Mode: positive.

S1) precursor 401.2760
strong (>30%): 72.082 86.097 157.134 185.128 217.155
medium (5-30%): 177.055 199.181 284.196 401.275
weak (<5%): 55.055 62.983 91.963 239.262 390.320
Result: C19H37N4O5+; most likely C19H36N4O5 as [M+H]+. No structure assigned. Likely class: Polypeptides. Confidence 0.98. Elutes at 1.4 min.
Ranked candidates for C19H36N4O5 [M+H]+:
CCC(C)C(NC(=O)C(C)N)C(=O)NC(C(=O)NC(C(=O)O)C(C)C)C(C)C: 0.29
CC(C)CC(NC(=O)C(C)N)C(=O)NC(C(=O)NC(C(=O)O)C(C)C)C(C)C (in silico): 0.03
not listed: 0.68
Peaks:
72.082 = C4H10N+
86.097 = C5H12N+
157.134 = C8H17N2O+
177.055 = C10H9O3+
185.128 = C9H17N2O2+
199.181 = C11H23N2O+
217.155 = C10H21N2O3+
284.196 = C14H26N3O3+
401.275 = precursor

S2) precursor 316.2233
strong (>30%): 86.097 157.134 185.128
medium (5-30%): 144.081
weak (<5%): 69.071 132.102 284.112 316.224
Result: C15H30N3O4+; most likely C15H29N3O4 as [M+H]+. No structure assigned. Confidence 0.98. Elutes at 1.4 min.
Ranked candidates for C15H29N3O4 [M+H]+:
Ala-Ile-Ile, CCC(C)C(NC(=O)C(NC(=O)C(C)N)C(C)CC)C(=O)O: 0.08
Ala-Ile-Leu, CCC(C)C(NC(=O)C(C)N)C(=O)NC(CC(C)C)C(=O)O: 0.06
Ala-Leu-Ile, CCC(C)C(NC(=O)C(CC(C)C)NC(=O)C(C)N)C(=O)O: 0.05
Ala-Leu-Leu, CC(C)CC(NC(=O)C(CC(C)C)NC(=O)C(C)N)C(=O)O: 0.03
not listed: 0.78
Peaks:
86.097 = C5H12N+
132.102 = C6H14NO2+
144.081 = C10H10N+
157.134 = C8H17N2O+
185.128 = C9H17N2O2+
316.224 = precursor

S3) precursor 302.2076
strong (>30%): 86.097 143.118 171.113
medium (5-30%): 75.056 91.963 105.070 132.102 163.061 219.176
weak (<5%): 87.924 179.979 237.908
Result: C14H28N3O4+; most likely C14H27N3O4 as [M+H]+. No structure assigned. Confidence 0.97. Elutes at 1.4 min.
Ranked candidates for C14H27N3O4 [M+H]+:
Gly-Ile-Ile, CCC(C)C(NC(=O)C(NC(=O)CN)C(C)CC)C(=O)O: 0.17
Gly-Leu-Ile, CCC(C)C(NC(=O)C(CC(C)C)NC(=O)CN)C(=O)O: 0.05
Gly-Ile-Leu, CCC(C)C(NC(=O)CN)C(=O)NC(CC(C)C)C(=O)O: 0.04
not listed: 0.74
Peaks:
75.056 = C2H7N2O+
86.097 = C5H12N+
105.070 = C8H9+
132.102 = C6H14NO2+
143.118 = C7H15N2O+
171.113 = C8H15N2O2+

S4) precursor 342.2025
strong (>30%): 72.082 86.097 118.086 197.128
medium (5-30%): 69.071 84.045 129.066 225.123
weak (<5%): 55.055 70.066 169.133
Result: The ion is C16H28N3O5+. Confidence 1.00. Elutes at 1.4 min.
Ranked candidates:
Glu-Ile-Val, CCC(C)C(NC(=O)C(N)CCC(=O)O)C(=O)NC(C(=O)O)C(C)C as [M+H-H2O]+: 0.11
CCC(C)C(NC(=O)C1CCC(=O)N1)C(=O)NC(C(=O)O)C(C)C as [M+H]+ (in silico): 0.09
not listed: 0.80
Peaks:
69.071 = C5H9+
72.082 = C4H10N+
84.045 = C4H6NO+
86.097 = C5H12N+
118.086 = C5H12NO2+
129.066 = C5H9N2O2+
197.128 = C10H17N2O2+
225.123 = C11H17N2O3+

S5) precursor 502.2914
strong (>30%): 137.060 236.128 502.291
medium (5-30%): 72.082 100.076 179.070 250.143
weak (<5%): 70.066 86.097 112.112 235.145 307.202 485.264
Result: C27H40N3O6+; most likely C27H39N3O6 as [M+H]+. No structure assigned. Likely class: Phenols. Confidence 1.00. Elutes at 1.4 min.
Ranked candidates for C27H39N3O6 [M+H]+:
COc1cc(CCC(=O)NCCCCNCCCNC(=O)CCc2ccc(O)c(OC)c2)ccc1O (in silico): 0.16
COc1ccc(CCC(=O)NCCCCNCCCNC(=O)CCc2ccc(OC)c(O)c2)cc1O (in silico): 0.03
not listed: 0.81
Peaks:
72.082 = C4H10N+
100.076 = C5H10NO+
137.060 = C8H9O2+
179.070 = C10H11O3+
236.128 = C13H18NO3+
502.291 = precursor

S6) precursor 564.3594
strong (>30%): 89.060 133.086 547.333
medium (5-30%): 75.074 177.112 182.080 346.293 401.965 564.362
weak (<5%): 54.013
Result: C24H50O13, seen as [M+NH4]+; assigned to dodecaethylene glycol, OCCOCCOCCOCCOCCOCCOCCOCCOCCOCCOCCOCCO. Likely class: Organooxygen compounds. Confidence 0.94. Elutes at 1.5 min.
Ranked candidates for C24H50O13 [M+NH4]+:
dodecaethylene glycol, OCCOCCOCCOCCOCCOCCOCCOCCOCCOCCOCCOCCO: 0.94
not listed: 0.06
Peaks:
89.060 = C4H9O2+
133.086 = C6H13O3+
177.112 = C8H17O4+
182.080 = C9H12NO3+
547.333 = C24H51O13+ loss of NH3
564.362 = precursor

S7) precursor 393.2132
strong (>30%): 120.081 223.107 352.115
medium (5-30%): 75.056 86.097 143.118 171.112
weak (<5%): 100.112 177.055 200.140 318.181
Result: C19H29N4O5+; most likely C19H28N4O5 as [M+H]+. No structure assigned. Likely class: Polypeptides. Confidence 0.96. Elutes at 1.5 min.
Peaks:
75.056 = C2H7N2O+
86.097 = C5H12N+
120.081 = C8H10N+
143.118 = C7H15N2O+
171.112 = C8H15N2O2+
223.107 = C11H15N2O3+

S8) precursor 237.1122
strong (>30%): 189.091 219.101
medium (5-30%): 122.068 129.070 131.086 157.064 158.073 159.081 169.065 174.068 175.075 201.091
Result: C13H17O4+; most likely C13H16O4 as [M+H]+. No structure assigned. Confidence 0.98. Elutes at 1.6 min.
Ranked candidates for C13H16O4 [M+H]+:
COc1cc(C2OCC3COCC32)ccc1O: 0.34
COc1cc(C23COCC2COC3)ccc1O: 0.14
not listed: 0.52
Peaks:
129.070 = C10H9+
131.086 = C10H11+
157.064 = C11H9O+ loss of C2H8O3
159.081 = C11H11O+ loss of C2H6O3
169.065 = C12H9O+ loss of CH8O3
174.068 = C11H10O2+•
175.075 = C11H11O2+ loss of C2H6O2
189.091 = C12H13O2+ loss of CH4O2
201.091 = C13H13O2+ loss of 2 H2O
219.101 = C13H15O3+ loss of H2O

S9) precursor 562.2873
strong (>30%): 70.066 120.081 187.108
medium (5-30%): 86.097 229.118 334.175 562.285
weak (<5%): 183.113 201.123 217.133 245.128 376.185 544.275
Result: C27H40N5O8+; most likely C27H39N5O8 as [M+H]+. No structure assigned. Likely class: Polypeptides. Confidence 1.00. Elutes at 1.6 min.
Peaks:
70.066 = C4H8N+
86.097 = C5H12N+
120.081 = C8H10N+
187.108 = C8H15N2O3+
201.123 = C9H17N2O3+
229.118 = C10H17N2O4+
334.175 = C17H24N3O4+
562.285 = precursor

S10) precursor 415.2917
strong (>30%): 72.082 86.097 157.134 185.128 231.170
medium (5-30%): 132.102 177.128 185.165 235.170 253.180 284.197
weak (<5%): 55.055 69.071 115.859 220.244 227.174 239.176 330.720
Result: C20H39N4O5+; most likely C20H38N4O5 as [M+H]+. No structure assigned. Likely class: Polypeptides. Confidence 1.00. Elutes at 1.6 min.
Ranked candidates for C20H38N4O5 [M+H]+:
CCC(C)C(NC(=O)C(NC(=O)C(NC(=O)C(C)N)C(C)CC)C(C)C)C(=O)O (in silico): 0.07
CCC(C)C(NC(=O)C(C)N)C(=O)NC(C(=O)NC(CC(C)C)C(=O)O)C(C)C (in silico): 0.03
not listed: 0.90
Peaks:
72.082 = C4H10N+
86.097 = C5H12N+
132.102 = C6H14NO2+
157.134 = C8H17N2O+
177.128 = C12H17O+
185.128 = C9H17N2O2+
185.165 = C10H21N2O+
231.170 = C11H23N2O3+
235.170 = C15H23O2+
253.180 = C15H25O3+
284.197 = C14H26N3O3+

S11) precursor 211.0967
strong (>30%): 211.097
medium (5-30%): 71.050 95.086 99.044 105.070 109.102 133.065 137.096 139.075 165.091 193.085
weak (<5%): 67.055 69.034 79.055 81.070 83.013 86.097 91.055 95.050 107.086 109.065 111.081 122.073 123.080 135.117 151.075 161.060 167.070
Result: Formula C11H14O4 ([M+H]+), rings plus double bonds: 5. No structure assigned. Elutes at 1.7 min.
Peaks:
67.055 = C5H7+
69.034 = C4H5O+
71.050 = C4H7O+
79.055 = C6H7+
81.070 = C6H9+
83.013 = C4H3O2+
91.055 = C7H7+
95.050 = C6H7O+
95.086 = C7H11+
99.044 = C5H7O2+
105.070 = C8H9+
107.086 = C8H11+
109.065 = C7H9O+
109.102 = C8H13+
111.081 = C7H11O+
122.073 = C8H10O+•
123.080 = C8H11O+ loss of C3H4O3
133.065 = C9H9O+ loss of C2H6O3
137.096 = C9H13O+ loss of C2H2O3
139.075 = C8H11O2+ loss of C3H4O2
151.075 = C9H11O2+ loss of C2H4O2
161.060 = C10H9O2+ loss of CH6O2
165.091 = C10H13O2+ loss of CH2O2
167.070 = C9H11O3+ loss of C2H4O
211.097 = precursor

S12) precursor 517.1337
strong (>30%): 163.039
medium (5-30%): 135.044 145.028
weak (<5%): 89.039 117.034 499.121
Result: Isochlorogenic acid A, O=C(C=Cc1ccc(O)c(O)c1)OC1CC(O)(C(=O)O)CC(OC(=O)C=Cc2ccc(O)c(O)c2)C1O or a close isomer (C25H24O12, [M+H]+). Likely class: Organooxygen compounds. Confidence 0.95. Elutes at 1.7 min.
Ranked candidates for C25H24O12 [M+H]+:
Isochlorogenic acid A, O=C(C=Cc1ccc(O)c(O)c1)OC1CC(O)(C(=O)O)CC(OC(=O)C=Cc2ccc(O)c(O)c2)C1O: 0.42
3,4-di-O-caffeoylquinic acid, O=C(C=Cc1ccc(O)c(O)c1)OC1CC(O)(C(=O)O)CC(O)C1OC(=O)C=Cc1ccc(O)c(O)c1: 0.17
Cynarin, O=C(C=Cc1ccc(O)c(O)c1)OC1CC(OC(=O)C=Cc2ccc(O)c(O)c2)(C(=O)O)CC(O)C1O: 0.13
1,4-Dicaffeoylquinic acid, O=C(C=Cc1ccc(O)c(O)c1)OC1C(O)CC(OC(=O)C=Cc2ccc(O)c(O)c2)(C(=O)O)CC1O: 0.06
not listed: 0.22
Peaks:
135.044 = C8H7O2+
145.028 = C9H5O2+
163.039 = C9H7O3+

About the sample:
Acquired on: Orbitrap
Run type: pooled QC
Repository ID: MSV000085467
